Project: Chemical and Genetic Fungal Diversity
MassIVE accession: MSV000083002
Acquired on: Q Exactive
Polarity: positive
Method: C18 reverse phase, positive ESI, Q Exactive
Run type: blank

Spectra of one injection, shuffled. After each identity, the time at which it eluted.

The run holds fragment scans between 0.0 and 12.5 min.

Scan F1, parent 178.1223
178.1221:100[C11H16NO+ precursor] 119.0489:39[C8H7O+] 161.0592:20 58.0653:17[C3H8N+] 133.0645:13[C9H9O+] 105.0696:9[C8H9+] 95.0489:9[C6H7O+] 91.0539:8[C7H7+] 135.0437:7 137.0594:5 151.0751:5 150.0910:5[C9H12NO+] 160.0386:5 160.0749:4 107.0490:3[C7H7O+] 136.0753:3[C8H10NO+] 123.0438:2 120.0520:2 133.1007:2[C10H13+] 138.0545:2 57.0336:2[C3H5O+] 88.0214:2
Annotation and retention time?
Composition C11H16NO+; not identified further. Estimated probability 0.96. Observed at 3.7 min.
Chance of each structure for C11H16NO [M]+: 25% (2-formylphenyl)methyl-trimethylazanium, C[N+](C)(C)Cc1ccccc1C=O; 4% trimethyl(phenacyl)azanium, C[N+](C)(C)CC(=O)c1ccccc1; 3% (3-formylphenyl)methyl-trimethylazanium, C[N+](C)(C)Cc1cccc(C=O)c1; 68% other

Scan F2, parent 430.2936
214.1068:100[C10H16NO4+] 412.2832:66[C26H38NO3+] 170.1171:34[C9H16NO2+] 182.1170:28[C10H16NO2+] 413.2873:16 394.2726:15[C26H36NO2+] 430.2941:12[C26H40NO4+ precursor] 340.2257:11[C22H30NO2+] 358.2356:11[C22H32NO3+] 161.1320:9[C12H17+] 196.1324:9[C11H18NO2+] 163.1477:8[C12H19+] 316.2250:7 215.1096:7 388.2846:6[C24H38NO3+] 225.1631:6[C17H21+] 145.1007:6[C11H13+] 217.1944:6[C16H25+] 196.0964:6[C10H14NO3+] 271.2047:5 243.1737:3[C17H23O+] 171.1176:3
Which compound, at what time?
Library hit: CCC(C)c1c(O)c(C(=O)C2C3C(C)CC(C)CC3C=CC2C2(C)OC2C)c(O)n1C; C26H39NO4; [M+H]+. Observed at 1.5 min.

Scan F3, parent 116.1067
116.1067:100[C6H14NO+ precursor] 57.0700:29[C4H9+] 98.0962:10[C6H12N+] 70.0651:7[C4H8N+] 69.0698:3[C5H9+] 72.0807:3[C4H10N+] 100.1118:2 87.0677:2 88.0756:1[C4H10NO+] 56.0497:1[C3H6N+] 71.0489:1 85.0647:1 99.0439:1 74.0598:1 58.0734:1 60.0444:1 71.0854:1 56.9649:1
Annotation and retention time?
Composition C6H14NO+; not identified further. Estimated probability 1.00. Observed at 2.9 min.

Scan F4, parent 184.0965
184.0957:100[C9H14NO3+ precursor] 139.0750:41[C8H11O2+] 125.0593:34[C7H9O2+] 167.0698:24[C9H11O3+] 81.0697:17[C6H9+] 121.1008:16 166.0851:10[C9H12NO2+] 167.1061:10 123.0437:10[C7H7O2+] 98.9839:9 141.0541:8[C7H9O3+] 84.9594:7 93.0696:7[C7H9+] 67.0541:7[C5H7+] 111.0438:6[C6H7O2+] 165.0905:6 157.0855:6[C8H13O3+] 97.0645:6[C6H9O+] 121.0645:5[C8H9O+] 123.1164:5 142.0858:4[C7H12NO2+] 79.0540:4[C6H7+]
Annotation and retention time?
Composition C9H14NO3+; not identified further. Estimated probability 1.00. Observed at 3.4 min.

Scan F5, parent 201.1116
165.0906:100[C10H13O2+] 183.1025:54 201.1105:41[C10H17O4+ precursor] 137.0958:36[C9H13O+] 131.9739:32 93.0697:31[C7H9+] 119.0852:30[C9H11+] 79.0540:28[C6H7+] 147.0801:28[C10H11O+] 109.1008:23[C8H13+] 155.0956:22 177.9795:21 149.9844:20 121.1007:18[C9H13+] 146.9609:18 158.0524:17 95.0852:16[C7H11+] 128.9504:16 159.9695:16 147.9621:15 57.0700:14[C4H9+] 154.0941:14
Identity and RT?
Ion C10H17O4+, likely [M+H]+ of C10H16O4; structure open. Estimated probability 0.91. Observed at 1.9 min.

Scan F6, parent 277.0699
231.0646:100[C13H11O4+] 259.0594:70[C14H11O5+] 203.0699:47[C12H11O3+] 233.0802:30[C13H13O4+] 205.0853:17[C12H13O3+] 163.1476:15 175.0749:13[C11H11O2+] 277.0698:13[C14H13O6+ precursor] 253.8803:12 213.9221:12 177.0905:11[C11H13O2+] 107.0854:10 232.0678:9 93.0696:9[C7H9+] 217.0852:8 81.0699:8[C6H9+] 217.1949:7 95.0853:7 67.0542:7[C5H7+] 147.1159:7 121.1009:6 260.0627:6
Annotation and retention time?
Ion C14H13O6+, likely [M+H]+ of C14H12O6; structure open. Estimated probability 0.96. Observed at 1.7 min.

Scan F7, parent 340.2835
340.2840:100[C20H38NO3+ precursor] 298.2735:39[C18H36NO2+] 280.2629:26[C18H34NO+] 60.0445:24[C2H6NO+] 242.9705:18 69.0698:14[C5H9+] 95.0853:14[C7H11+] 277.0533:12 142.1584:10[C9H20N+] 83.0853:10[C6H11+] 81.0699:10[C6H9+] 57.0702:10[C4H9+] 97.1012:9[C7H13+] 318.0804:9 109.1009:8[C8H13+] 276.0532:5 55.0544:5[C4H7+] 263.2364:5[C18H31O+] 317.0815:4 121.1006:4[C9H13+] 119.0854:4[C9H11+] 241.9690:4
Identity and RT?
Composition C20H38NO3+; not identified further. Estimated probability 0.99. Observed at 3.8 min.

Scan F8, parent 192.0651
174.0546:100[C10H8NO2+] 192.0659:91[C10H10NO3+ precursor] 167.9767:19 168.9772:12 139.9818:11 116.9659:8 169.9733:8 151.0389:6[C8H7O3+] 175.0581:6 163.0750:6 140.9819:5 108.0441:5[C6H6NO+] 128.0193:4 150.0546:4 121.0646:4 91.0540:4 133.1009:4 175.0748:3 141.9788:3 117.9658:3 105.0700:3 147.0801:3
Identity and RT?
Composition C10H10NO3+; not identified further. Estimated probability 0.96. Observed at 1.3 min.

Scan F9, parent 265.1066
168.0776:100[C9H12O3+•] 265.1060:81[C14H17O5+ precursor] 203.1060:65[C13H15O2+] 139.0387:64[C7H7O3+] 99.0439:42[C5H7O2+] 219.0648:37[C12H11O4+] 191.0700:33[C11H11O3+] 95.0855:29[C7H11+] 81.0697:27[C6H9+] 247.0962:26[C14H15O4+] 69.0698:24[C5H9+] 83.0490:22[C5H7O+] 109.1011:20[C8H13+] 67.0542:20[C5H7+] 247.0596:18 107.0853:17[C8H11+] 121.1009:16[C9H13+] 97.1009:16[C7H13+] 83.0854:16[C6H11+] 93.0698:13[C7H9+] 123.1168:8 223.0939:7
Which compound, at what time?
Composition C14H17O5+; not identified further. Estimated probability 1.00. Observed at 2.6 min.

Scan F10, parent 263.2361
263.2361:100[C18H31O+ precursor] 95.0853:96[C7H11+] 81.0697:94[C6H9+] 109.1010:64[C8H13+] 245.2256:63[C18H29+] 124.0390:50 67.0542:47[C5H7+] 147.1163:38[C11H15+] 217.0490:33 217.0849:33 245.0805:32 133.1008:30[C10H13+] 107.0854:30[C8H11+] 93.0696:29[C7H9+] 119.0854:29[C9H11+] 151.0751:27 123.1168:26[C9H15+] 105.0696:26[C8H9+] 149.1321:25[C11H17+] 121.1009:25[C9H13+] 219.0645:24 161.1324:21[C12H17+]
Which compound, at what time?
Composition C18H31O+; not identified further. Estimated probability 1.00. Observed at 1.4 min.

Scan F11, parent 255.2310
83.0853:100[C6H11+] 167.1426:85[C11H19O+] 81.0697:66[C6H9+] 57.0701:61[C4H9+] 95.0853:59[C7H11+] 97.1011:59[C7H13+] 237.0747:57 97.0646:55[C6H9O+] 69.0697:54[C5H9+] 107.0854:46[C8H11+] 135.1164:46[C10H15+] 71.0856:45[C5H11+] 121.1008:44[C9H13+] 149.1320:44 213.9220:35 111.0802:34[C7H11O+] 109.1008:34[C8H13+] 123.1164:33[C9H15+] 219.2104:30[C16H27+] 55.0544:30[C4H7+] 191.1062:27 232.9296:25
Identity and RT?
Composition C16H31O2+; not identified further. Class: Fatty Acyls. Estimated probability 1.00. Observed at 1.8 min.

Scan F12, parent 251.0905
251.0908:100[C13H15O5+ precursor] 59.0493:67[C3H7O+] 233.0801:52[C13H13O4+] 191.0695:42[C11H11O3+] 205.0855:24[C12H13O3+] 96.0441:18 70.0651:16 177.0904:11[C11H13O2+] 95.0490:11[C6H7O+] 95.0853:10[C7H11+] 173.0592:9[C11H9O2+] 81.0697:8[C6H9+] 233.1170:8 168.0644:7 141.0543:7[C7H9O3+] 137.0594:7[C8H9O2+] 210.0762:7 57.0337:6[C3H5O+] 109.1011:6 117.0908:6 145.0647:6[C10H9O+] 121.1010:6[C9H13+]
Identity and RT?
Level 4: C13H14O5 | [M+H]+. Observed at 3.3 min.

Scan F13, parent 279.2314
81.0697:100[C6H9+] 95.0853:91[C7H11+] 67.0542:80[C5H7+] 109.1008:50[C8H13+] 149.0230:43 279.2309:38[C18H31O2+ precursor] 219.0651:30 123.1163:29[C9H15+] 217.0852:27 261.0751:25 107.0851:21[C8H11+] 243.0645:19 71.0854:19[C5H11+] 121.1008:18[C9H13+] 93.0697:17[C7H9+] 69.0698:16[C5H9+] 205.0867:14 135.1167:13[C10H15+] 147.1163:13[C11H15+] 137.1324:12[C10H17+] 161.1319:11[C12H17+] 99.0803:11[C6H11O+]
Which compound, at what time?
Composition C18H31O2+; not identified further. Estimated probability 1.00. Observed at 2.6 min.

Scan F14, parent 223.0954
149.0229:100[C8H5O3+] 223.0950:88[C12H15O4+ precursor] 159.9686:70 181.0854:56[C10H13O3+] 205.0853:41[C12H13O3+] 113.9634:40 141.9583:36 111.0437:28[C6H7O2+] 200.9720:24 149.0592:23[C9H9O2+] 131.9739:22 155.9743:19 119.0488:19[C8H7O+] 178.1218:19 177.9559:17 58.0652:14 135.0437:14[C8H7O2+] 163.0749:13[C10H11O2+] 145.0645:13[C10H9O+] 135.0801:12[C9H11O+] 180.1015:12 177.0901:11[C11H13O2+]
What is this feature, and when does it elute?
Ion C12H15O4+, likely [M+H]+ of C12H14O4; structure open. Estimated probability 0.99. Observed at 2.1 min.

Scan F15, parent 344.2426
244.1537:100[C12H22NO4+] 344.2421:79[C18H34NO5+ precursor] 204.1227:25[C9H18NO4+] 145.0492:17[C6H9O4+] 101.0231:16[C4H5O3+] 187.0965:10[C9H15O4+] 85.0645:10[C5H9O+] 102.0910:9[C5H12NO+] 109.1010:8[C8H13+] 123.1167:7[C9H15+] 245.1574:7 84.0806:5[C5H10N+] 202.1072:5[C9H16NO4+] 95.0489:5[C6H7O+] 184.1690:5[C11H22NO+] 123.0439:4[C7H7O2+] 280.0477:4 81.0697:4 162.0760:3 57.0701:2 128.1065:2 144.0654:2
Identity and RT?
Ion C18H34NO5+, likely [M+H]+ of C18H33NO5; structure open. Class: Fatty Acyls. Estimated probability 0.99. Observed at 3.2 min.
Chance of each structure for C18H33NO5 [M+H]+: 8% CC(C)OC(=O)CCC(=O)OCCN1C(C)(C)CC(O)CC1(C)C (in silico); 6% COC(C)C(=O)CCC(=O)OCCN1C(C)(C)CC(O)CC1(C)C; 4% CCCOC(=O)CCC(=O)OCCN1C(C)(C)CC(O)CC1(C)C (in silico); 82% other

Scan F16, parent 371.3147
147.0650:100[C6H11O4+] 129.0543:84[C6H9O3+] 101.0594:70[C5H9O2+] 111.0434:43[C6H7O2+] 97.1010:29 71.0856:24[C5H11+] 57.0701:22[C4H9+] 55.0545:11[C4H7+] 123.0803:10 141.0653:9 165.1275:8 113.0709:7 81.0699:7 332.2908:6 300.1787:6 83.0490:6[C5H7O+] 69.0698:6 110.8527:5 101.1000:4
Which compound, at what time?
Tentative: Di(2-ethylhexyl) adipate (C22H42O4, [M+H]+), O(CC(CC)CCCC)C(=O)CCCCC(=O)OCC(CC)CCCC, or a close isomer. (Lipids and lipid-like molecules / Fatty Acyls). Observed at 2.1 min.

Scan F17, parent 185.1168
81.0697:100[C6H9+] 121.1009:98[C9H13+] 185.1163:74[C10H17O3+ precursor] 167.1062:61[C10H15O2+] 125.0594:35[C7H9O2+] 139.0750:34[C8H11O2+] 102.0911:33 84.9595:33 123.1165:33[C9H15+] 57.0700:31[C4H9+] 67.0542:29[C5H7+] 93.0697:28[C7H9+] 102.0547:25 149.0957:22[C10H13O+] 167.0698:19 79.0540:19[C6H7+] 85.0282:16[C4H5O2+] 139.1113:10[C9H15O+] 95.0853:10[C7H11+] 97.0645:10[C6H9O+] 102.9700:9 140.0786:9
What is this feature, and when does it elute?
Ion C10H17O3+, likely [M+H]+ of C10H16O3; structure open. Estimated probability 0.96. Observed at 2.4 min.
